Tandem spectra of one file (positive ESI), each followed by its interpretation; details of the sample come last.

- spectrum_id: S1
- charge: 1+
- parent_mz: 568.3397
(86.0965,2.0) C5H12N+
(104.1064,16.5) C5H14NO+
(105.1090,1.0)
(124.9989,3.5) C2H6O4P+
(166.0599,1.1)
(184.0720,46.9) C5H15NO4P+
(185.0760,2.6)
(258.1070,1.3)
(385.2675,0.7)
(507.2464,1.7)
(508.2457,0.6)
(550.3296,4.0) C30H49NO6P+ (H2O lost)
(566.3209,4.4)
(568.3406,100.0) precursor
Level 3: LPC 22:6 | C30H50NO7P | [M+H]+. Retention time: 438 s.

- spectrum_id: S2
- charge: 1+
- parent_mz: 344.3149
(83.0858,1.4)
(88.0759,5.5) C4H10NO+
(90.0541,1.7)
(252.2672,4.9) C17H34N+ (C3H8O3 lost)
(253.2679,1.6)
(254.2803,2.6) C17H36N+ (C3H6O3 lost)
(264.2668,5.2) C18H34N+ (C2H8O3 lost)
(265.2680,2.1)
(270.2777,5.9) C17H36NO+ (C3H6O2 lost)
(282.2774,28.0) C18H36NO+ (C2H6O2 lost)
(283.2826,7.6)
(284.2920,1.8) C18H38NO+ (C2H4O2 lost)
(300.2886,43.2) C18H38NO2+ (C2H4O lost)
(301.2924,7.3)
(308.2942,2.0) C20H38NO+ (2 H2O lost)
(326.3052,1.9) C20H40NO2+ (H2O lost)
(342.2927,2.1)
(344.3152,100.0) precursor
Likely formula C20H41NO3 ([M+H]+, ion C20H42NO3+). Estimated probability 0.72. Retention time: 438 s.
Ranked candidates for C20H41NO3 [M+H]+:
4-(hydroxymethyl)-2-methyl-6-tetradecyl-1,3-oxazinan-5-ol, CCCCCCCCCCCCCCC1OC(C)NC(CO)C1O: 0.10
other: 0.90

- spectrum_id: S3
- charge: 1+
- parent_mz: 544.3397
(86.0979,2.6)
(104.1059,21.1) C5H14NO+
(105.1079,1.7)
(124.9980,6.9) C2H6O4P+
(146.9790,1.5)
(166.0630,3.1) C12H8N+
(184.0718,74.4) C5H15NO4P+
(185.0738,2.5)
(258.1065,2.7)
(361.2689,0.8)
(473.1808,0.9)
(483.2482,3.1)
(484.2542,1.2)
(526.3288,3.7) C28H49NO6P+ (H2O lost)
(542.2465,0.9)
(542.3202,3.7)
(544.3401,100.0) precursor
Fragments are those of a lysophosphatidylcholine. Mass fits LPC 20:4, C28H50NO7P, as [M+H]+. Retention time: 438 s.

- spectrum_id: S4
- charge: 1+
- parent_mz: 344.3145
(81.0702,0.7)
(88.0754,6.0) C4H10NO+
(135.1143,0.5)
(252.2654,2.3) C17H34N+ (C3H8O3 lost)
(253.2707,0.5)
(254.2843,0.9)
(264.2669,2.2) C18H34N+ (C2H8O3 lost)
(270.2772,3.1) C17H36NO+ (C3H6O2 lost)
(271.2798,0.7)
(282.2775,21.4) C18H36NO+ (C2H6O2 lost)
(283.2819,3.9)
(300.2887,32.4) C18H38NO2+ (C2H4O lost)
(301.2911,7.4)
(302.2959,0.8)
(308.2990,0.6)
(326.3056,1.9) C20H40NO2+ (H2O lost)
(344.3143,100.0) precursor
Likely formula C20H41NO3 ([M+H]+, ion C20H42NO3+). Estimated probability 0.74. Retention time: 439 s.
Ranked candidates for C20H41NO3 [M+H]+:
4-(hydroxymethyl)-2-methyl-6-tetradecyl-1,3-oxazinan-5-ol, CCCCCCCCCCCCCCC1OC(C)NC(CO)C1O: 0.10
other: 0.90

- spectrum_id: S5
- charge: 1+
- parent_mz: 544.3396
(104.1063,19.6) C5H14NO+
(124.9977,13.3) C2H6O4P+
(142.0314,3.5)
(184.0717,91.8) C5H15NO4P+
(185.0771,9.4)
(225.9783,2.8)
(251.0139,2.6)
(361.2775,3.6)
(411.2747,2.8)
(483.2485,6.7)
(485.3341,2.6)
(500.1606,3.1)
(505.2268,3.1)
(526.5122,4.0)
(542.3019,4.4)
(542.3983,2.9)
(542.8294,4.0)
(544.3381,100.0) precursor
Level 3: LPC 20:4 | C28H50NO7P | [M+H]+. The chain is known only by its carbons and double bonds. Retention time: 439 s.

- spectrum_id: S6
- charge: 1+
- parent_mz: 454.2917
(81.0700,1.0)
(95.0871,1.6)
(239.2370,1.5)
(257.2463,3.4)
(282.2776,11.0) C18H36NO+
(283.2848,2.0)
(311.2562,4.4) C19H35O3+
(312.2601,1.6)
(313.2724,100.0) C19H37O3+
(314.2747,13.8)
(315.2816,3.0)
(434.2666,1.9)
(436.2810,1.9)
(452.2730,1.9)
(454.2916,10.7) precursor
Fragments are those of a lysophosphatidylethanolamine. Mass fits LPE 16:0, C21H44NO7P, as [M+H]+. Retention time: 440 s.

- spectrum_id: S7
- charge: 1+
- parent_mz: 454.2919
(81.0708,2.4)
(95.0837,1.5)
(121.1006,1.5)
(165.1662,1.3)
(198.0565,1.6)
(201.1650,1.4)
(239.2401,1.9)
(257.2454,2.0)
(282.2763,19.6) C18H36NO+
(283.2773,2.6)
(311.2584,7.4)
(313.2724,100.0) C19H37O3+
(314.2739,16.3)
(315.2760,1.6)
(434.2668,2.0)
(439.3568,1.3)
(452.2746,2.8)
(454.2926,8.7) precursor
LPE 16:0, C21H44NO7P, [M+H]+; lysophosphatidylethanolamine by its class-specific fragments. Retention time: 441 s.

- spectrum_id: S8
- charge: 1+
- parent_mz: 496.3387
(86.0972,1.6)
(124.9996,3.7)
(184.0720,100.0) C5H15NO4P+
(185.0753,4.7)
(313.2751,2.0)
(478.3250,1.1)
(496.3380,72.3) precursor
Ion formula C24H51NO7P+; adduct and structure open. Estimated probability 0.99. Retention time: 443 s.

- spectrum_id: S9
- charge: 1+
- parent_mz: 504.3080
(81.0709,2.9)
(95.0851,2.9)
(97.0991,3.5)
(119.0789,2.1)
(121.0984,2.3)
(133.1019,2.7)
(163.1459,2.9)
(184.0657,2.9)
(192.9633,2.4)
(216.0573,2.1)
(363.2872,100.0) C23H39O3+
(364.2895,24.9)
(364.3404,2.2)
(473.1940,2.3)
(501.3158,2.3)
(501.4050,2.4)
(502.2925,2.6)
(504.3065,19.2) precursor
LPE 20:3, C25H46NO7P, [M+H]+; lysophosphatidylethanolamine by its class-specific fragments. Retention time: 444 s.

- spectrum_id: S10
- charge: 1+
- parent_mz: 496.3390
(86.0959,1.2)
(104.1044,1.9)
(106.0513,1.0)
(124.9986,5.8) C2H6O4P+
(184.0715,100.0) C5H15NO4P+
(185.0734,4.9)
(313.2717,3.0)
(314.2748,1.1)
(478.3289,2.8)
(494.3238,1.9)
(496.3379,66.0) precursor
Ion formula C24H51NO7P+; adduct and structure open. Estimated probability 0.99. Retention time: 444 s.

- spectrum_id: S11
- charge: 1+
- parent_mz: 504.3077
(107.0820,2.7)
(135.1159,2.7)
(149.1341,2.3)
(157.0956,1.7)
(184.0745,1.8)
(227.1749,2.5)
(267.0237,1.6)
(330.2764,1.7)
(339.2569,1.8)
(342.1547,1.8)
(363.2397,2.9)
(363.2893,100.0) C23H39O3+
(364.2902,23.1)
(365.2911,5.8)
(473.2148,1.7)
(501.3444,2.7)
(502.2917,3.9)
(504.3081,31.4) precursor
[M+H]+ of LPE 20:3, C25H46NO7P (rule-based lipid annotation). Retention time: 444 s.

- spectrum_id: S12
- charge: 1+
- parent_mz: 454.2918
(155.0078,1.3)
(198.0501,1.7)
(216.0621,3.4)
(239.2358,1.8)
(282.2761,8.3) C18H36NO+
(283.2804,1.4)
(313.2723,90.2) C19H37O3+
(314.2758,15.7)
(315.2764,1.2)
(393.2385,8.3) C19H38O6P+ (C2H7NO lost)
(411.2542,1.3)
(436.2812,27.7) C21H43NO6P+ (H2O lost)
(437.2833,4.8)
(454.2918,100.0) precursor
LPE 16:0, C21H44NO7P, [M+H]+; lysophosphatidylethanolamine by its class-specific fragments. Retention time: 451 s.

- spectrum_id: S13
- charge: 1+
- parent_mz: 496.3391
(86.0959,1.7)
(104.1062,13.8) C5H14NO+
(105.1091,0.8)
(124.9995,3.8) C2H6O4P+
(166.0615,0.7)
(184.0716,44.2) C5H15NO4P+
(185.0752,2.7)
(258.1079,1.2)
(313.2719,2.9) C19H37O3+
(478.3301,3.5)
(479.3274,0.5)
(496.3390,100.0) precursor
Lipid: LPC 16:0 (C24H50NO7P, [M+H]+). Retention time: 452 s.

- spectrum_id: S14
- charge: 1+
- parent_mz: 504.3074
(120.9652,7.0)
(164.0050,7.2)
(198.0490,4.2)
(213.9433,4.2)
(332.3005,4.8)
(339.2848,4.1) C21H39O3+
(340.2917,8.4)
(349.1670,4.3)
(363.2876,46.7) C23H39O3+
(364.2890,11.5)
(445.2596,4.5)
(459.2461,13.4) C23H40O7P+ (C2H7N lost)
(486.2962,20.7) C25H45NO6P+ (H2O lost)
(487.3034,7.8)
(496.3339,4.8)
(502.2474,6.2)
(502.2894,35.3)
(504.3098,100.0) precursor
Level 4: C25H47NO7P+. Retention time: 452 s.

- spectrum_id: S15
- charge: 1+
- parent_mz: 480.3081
(81.0697,1.3)
(121.1004,2.4)
(135.1147,1.9)
(139.1083,1.1)
(149.1320,1.2)
(216.0648,1.7)
(308.2914,3.9)
(339.2881,100.0) C21H39O3+
(340.2900,18.7)
(341.2944,2.9)
(480.3077,14.2) precursor
Level 3: LPE 18:1 | C23H46NO7P | [M+H]+. Retention time: 454 s.

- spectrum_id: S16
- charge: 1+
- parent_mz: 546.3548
(86.0984,1.5)
(100.9746,1.2)
(104.1061,28.0) C5H14NO+
(124.9993,3.8) C2H6O4P+
(184.0326,1.2)
(184.0719,80.0) C5H15NO4P+
(185.0766,4.5)
(258.1037,4.4)
(339.3016,1.5)
(363.2871,3.2) C23H39O3+
(447.1075,1.4)
(485.2552,1.7)
(528.3415,4.4) C28H51NO6P+ (H2O lost)
(529.2477,1.7)
(529.3594,2.4)
(544.2978,1.2)
(544.3401,5.9)
(546.3543,100.0) precursor
Lipid: LPC 20:3 (C28H52NO7P, [M+H]+). Retention time: 455 s.

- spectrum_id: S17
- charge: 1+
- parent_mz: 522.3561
(86.0954,1.5)
(104.1071,1.3)
(125.0001,4.6) C2H6O4P+
(166.0617,1.4)
(183.9131,1.1)
(184.0712,100.0) C5H15NO4P+
(185.0728,5.6)
(339.2900,5.3)
(460.2455,1.2)
(519.3253,1.3)
(520.3371,1.2)
(522.3547,36.4) precursor
Ion formula C26H53NO7P+; adduct and structure open. Estimated probability 1.00. Retention time: 455 s.

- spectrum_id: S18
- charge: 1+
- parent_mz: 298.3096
(81.0705,7.1) C6H9+
(93.0696,6.5) C7H9+
(114.9610,8.3)
(118.9185,10.9)
(125.1333,8.9)
(167.0344,8.3)
(185.1109,7.1)
(194.0460,6.8)
(240.0970,14.2)
(241.9169,6.8)
(250.9027,8.9)
(251.1321,10.4)
(254.1569,10.1)
(268.3014,9.2)
(280.2975,100.0) C19H38N+ (H2O lost)
(281.3017,13.0)
(286.8371,8.9)
(298.3054,80.8) precursor
Ion formula C19H40NO+; adduct and structure open. Estimated probability 0.99. Retention time: 456 s.

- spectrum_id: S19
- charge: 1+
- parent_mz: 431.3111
(106.0495,57.0) C3H8NO3+
(125.0965,8.8) C8H13O+
(145.0585,38.1) C5H9N2O3+
(163.0696,37.3) C5H11N2O4+
(177.1611,11.5) C13H21+
(191.1737,9.0) C9H23N2O2+
(251.2263,10.1)
(280.2570,14.8)
(292.1230,12.9)
(298.2678,22.2)
(326.1597,10.1)
(326.2647,100.0) C19H36NO3+
(327.2720,33.4)
(328.2710,17.5)
(366.1783,9.0)
(413.2982,76.7) C22H41N2O5+ (H2O lost)
(414.2954,13.4)
(431.3109,40.8) precursor
Likely formula C22H42N2O6 ([M+H]+, ion C22H43N2O6+). Estimated probability 0.92. Retention time: 458 s.
Ranked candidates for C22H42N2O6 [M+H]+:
N-3-hydroxy-13-methyl-hexadecanoyl glycyl-serine, CC(C)CCCCCCCCCCCC(O)CC(=O)NCC(=O)NC(CO)C(=O)O: 0.46
CCCCCCCCCCCCCCC(O)CC(=O)NCC(=O)NC(CO)C(=O)O (in silico): 0.04
other: 0.50

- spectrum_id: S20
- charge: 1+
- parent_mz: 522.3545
(86.0961,1.5)
(124.9984,3.7)
(184.0715,100.0) C5H15NO4P+
(185.0747,5.9)
(339.2859,1.4)
(504.3443,1.4)
(522.3541,71.3) precursor
Ion formula C26H53NO7P+; adduct and structure open. Estimated probability 1.00. Retention time: 458 s.

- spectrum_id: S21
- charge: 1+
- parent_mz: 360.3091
(102.0547,7.9) C4H8NO2+
(252.2665,4.0) C17H34N+
(254.2831,4.3) C17H36N+
(264.2661,27.7) C18H34N+ (C2H8O4 lost)
(265.2542,7.7)
(265.2657,8.0)
(266.2567,4.6)
(282.2765,49.0) C18H36NO+ (C2H6O3 lost)
(283.2766,13.1)
(284.2861,2.6)
(300.2864,6.8) C18H38NO2+ (C2H4O2 lost)
(306.2809,3.4)
(324.2863,23.4) C20H38NO2+ (2 H2O lost)
(325.2917,5.7)
(342.2990,100.0) C20H40NO3+ (H2O lost)
(343.2995,19.1)
(358.3222,2.6)
(360.3086,93.8) precursor
Level 3: C20H41NO4 | [M+H]+ | Cer 20:0;O3 or isomer. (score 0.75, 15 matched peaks). Retention time: 462 s.

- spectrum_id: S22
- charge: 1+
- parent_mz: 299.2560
(81.0696,27.1) C6H9+
(83.0853,35.0) C6H11+
(95.0846,24.1) C7H11+
(97.0997,50.6) C7H13+
(109.0999,19.4) C8H13+
(111.1162,15.3) C8H15+
(121.1001,20.6) C9H13+
(123.1165,25.0) C9H15+
(125.1307,15.6) C9H17+
(135.1146,17.2) C10H15+
(147.1165,17.8) C11H15+
(149.1302,15.2) C11H17+
(165.1268,20.0)
(245.2247,39.0) C18H29+ (3 H2O lost)
(263.2340,96.0) C18H31O+ (2 H2O lost)
(264.2378,24.1)
(281.2445,100.0) C18H33O2+ (H2O lost)
(282.2503,26.3)
Ion formula C18H35O3+; adduct and structure open. Estimated probability 1.00. Retention time: 463 s.

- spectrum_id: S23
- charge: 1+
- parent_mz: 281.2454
(81.0701,18.8) C6H9+
(83.0840,18.0) C6H11+
(95.0852,14.3) C7H11+
(97.1027,15.7)
(109.0996,13.6) C8H13+
(111.1154,21.8) C8H15+
(118.9190,14.0)
(123.1174,10.4)
(135.1167,11.0) C10H15+
(136.9291,25.5)
(149.1322,11.6) C11H17+
(154.9375,11.5)
(165.1283,9.4)
(172.9501,14.0)
(245.2265,21.4) C18H29+ (2 H2O lost)
(257.1362,11.1)
(263.2346,46.9) C18H31O+ (H2O lost)
(281.2454,100.0) precursor
Ion formula C18H33O2+; adduct and structure open. Estimated probability 0.99. Retention time: 464 s.

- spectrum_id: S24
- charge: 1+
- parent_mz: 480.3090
(86.0970,5.3) C5H12N+
(104.1059,54.5) C5H14NO+
(124.9985,23.0) C2H6O4P+
(155.0101,5.0)
(166.0601,8.9) C5H13NO3P+
(181.0244,11.1) C5H10O5P+
(184.0710,53.9) C5H15NO4P+
(240.0972,15.8) C8H19NO5P+
(265.2461,4.9)
(308.2906,12.1) C20H38NO+
(311.2551,10.4) C19H35O3+
(313.2703,10.9) C19H37O3+
(339.2880,100.0) C21H39O3+
(340.2900,26.9)
(419.2529,10.0) C21H40O6P+ (C2H7NO lost)
(462.2970,35.1) C23H45NO6P+ (H2O lost)
(463.2984,7.0)
(477.2569,5.0)
Ion formula C23H47NO7P+; adduct and structure open. Class: Glycerophospholipids. Estimated probability 1.00. Retention time: 467 s.

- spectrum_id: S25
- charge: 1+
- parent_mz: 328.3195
(124.1110,7.6) C8H14N+
(175.1199,6.6)
(184.0705,12.4)
(239.2410,6.9)
(255.0193,7.3)
(266.8213,8.2)
(266.9632,6.4)
(268.9471,8.9)
(270.8792,6.4)
(274.7466,7.8)
(280.2980,20.8) C19H38N+ (CH4O2 lost)
(290.1326,8.5)
(290.1677,9.2)
(292.3020,10.3)
(310.3063,100.0) C20H40NO+ (H2O lost)
(311.3123,58.1)
(317.6751,6.9)
(326.1789,6.6)
Ion formula C20H42NO2+; adduct and structure open. Estimated probability 0.98. Retention time: 469 s.

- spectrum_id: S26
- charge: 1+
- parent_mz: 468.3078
(79.0549,4.8) C6H7+
(83.0841,8.2) C6H11+
(125.0714,4.8)
(155.0084,8.5) C3H8O5P+
(213.1607,5.1) C16H21+
(259.9846,4.6)
(296.2073,5.5)
(312.0936,4.5)
(313.2769,9.2)
(314.2726,4.3)
(327.2345,7.4)
(327.2861,100.0) C20H39O3+
(328.2916,16.8)
(450.2887,17.5)
(451.3181,5.1)
(466.2957,5.7)
(466.3363,5.4)
(468.3039,69.8) precursor
Lipid: LPE 17:0 (C22H46NO7P, [M+H]+). Retention time: 469 s.

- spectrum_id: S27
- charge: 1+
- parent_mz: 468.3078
(97.0999,6.8) C7H13+
(100.1153,6.4)
(109.0977,5.9)
(265.2509,7.4) C18H33O+
(266.1917,6.0)
(289.1389,7.0) C10H26O7P+
(296.2917,36.1) C19H38NO+
(297.2938,7.2)
(301.2881,6.2)
(302.1376,7.2)
(327.1628,8.1)
(327.1981,6.8)
(327.2896,100.0) C20H39O3+
(328.2937,21.4)
(395.7363,6.0)
(450.2947,38.7) C22H45NO6P+ (H2O lost)
(451.2984,6.8)
(468.3055,81.5) precursor
LPE 17:0, C22H46NO7P, [M+H]+; lysophosphatidylethanolamine by its class-specific fragments. Retention time: 469 s.

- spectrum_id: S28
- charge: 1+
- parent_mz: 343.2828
(81.0691,38.4) C6H9+
(83.0858,24.9) C6H11+
(95.0852,44.7) C7H11+
(109.0977,17.3)
(121.0986,23.0)
(123.1138,18.2)
(135.1145,10.6) C10H15+
(147.1174,13.3)
(161.1304,24.2) C12H17+
(179.1402,11.3) C12H19O+
(243.2080,17.9) C18H27+
(261.2197,37.3) C18H29O+ (C2H10O3 lost)
(279.2298,100.0) C18H31O2+ (C2H8O2 lost)
(280.2346,24.4)
(297.2385,16.1) C18H33O3+ (C2H6O lost)
(307.2598,15.6) C20H35O2+ (2 H2O lost)
(325.2743,15.8)
(343.2833,20.0) precursor
Ion formula C20H39O4+; adduct and structure open. Estimated probability 1.00. Retention time: 473 s.

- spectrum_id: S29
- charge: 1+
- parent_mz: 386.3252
(102.0537,10.8) C4H8NO2+
(130.0864,4.6) C6H12NO2+
(197.0771,2.5)
(224.2398,4.2)
(264.2678,39.6) C18H34N+
(265.2683,4.9)
(266.2623,2.4)
(282.2760,27.3) C18H36NO+
(283.2803,4.7)
(292.2978,3.5) C20H38N+ (C2H6O4 lost)
(300.2916,2.6)
(324.2905,9.5)
(325.2871,4.1)
(342.2973,23.5) C20H40NO3+ (C2H4O lost)
(343.3006,7.0)
(368.3108,2.7) C22H42NO3+ (H2O lost)
(384.3115,2.7)
(386.3241,100.0) precursor
Ion formula C22H44NO4+; adduct and structure open. Estimated probability 0.94. Retention time: 473 s.

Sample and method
Organism or sample type: Mus musculus
Mass spectrometer: maXis
Preparation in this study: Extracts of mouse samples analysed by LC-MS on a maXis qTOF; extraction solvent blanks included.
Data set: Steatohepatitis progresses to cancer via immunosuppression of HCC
